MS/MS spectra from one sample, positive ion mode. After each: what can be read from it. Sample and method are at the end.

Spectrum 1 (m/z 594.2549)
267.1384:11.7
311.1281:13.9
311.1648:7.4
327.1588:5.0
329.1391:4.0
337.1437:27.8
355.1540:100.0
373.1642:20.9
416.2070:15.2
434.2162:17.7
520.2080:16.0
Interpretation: Ion formula C29H40NO12+; adduct and structure open. Retention time: 5.5 min.
Annotated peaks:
267.1384: C18H19O2+
311.1281: C19H19O4+
311.1648: C20H23O3+
327.1588: C20H23O4+
329.1391: C19H21O5+
337.1437: C21H21O4+
355.1540: C21H23O5+
373.1642: C21H25O6+
416.2070: C23H30NO6+
434.2162: C23H32NO7+

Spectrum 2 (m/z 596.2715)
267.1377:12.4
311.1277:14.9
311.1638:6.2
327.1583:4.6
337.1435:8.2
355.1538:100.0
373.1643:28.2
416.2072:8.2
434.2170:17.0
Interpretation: Ion formula C29H42NO12+; adduct and structure open. Retention time: 5.6 min.
Annotated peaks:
267.1377: C18H19O2+
311.1277: C19H19O4+
311.1638: C20H23O3+
327.1583: C20H23O4+
355.1538: C21H23O5+
373.1643: C21H25O6+
416.2072: C23H30NO6+
434.2170: C23H32NO7+

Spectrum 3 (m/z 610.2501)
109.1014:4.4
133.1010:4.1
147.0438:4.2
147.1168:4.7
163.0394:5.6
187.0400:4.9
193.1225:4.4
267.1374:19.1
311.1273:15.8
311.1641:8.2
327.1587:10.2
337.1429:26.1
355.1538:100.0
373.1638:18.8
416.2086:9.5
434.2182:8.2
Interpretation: Ion formula C29H40NO13+; adduct and structure open. Retention time: 5.6 min.
Annotated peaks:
109.1014: C8H13+
133.1010: C10H13+
147.0438: C9H7O2+
147.1168: C11H15+
163.0394: C9H7O3+
187.0400: C11H7O3+
193.1225: C12H17O2+
267.1374: C18H19O2+
311.1273: C19H19O4+
311.1641: C20H23O3+
327.1587: C20H23O4+
337.1429: C21H21O4+
355.1538: C21H23O5+
373.1638: C21H25O6+
416.2086: C23H30NO6+
434.2182: C23H32NO7+

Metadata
Source: Pachystachys lutea
MS platform: Orbitrap Fusion
Setting: botanical garden, adult live plants
Material: leaf
Data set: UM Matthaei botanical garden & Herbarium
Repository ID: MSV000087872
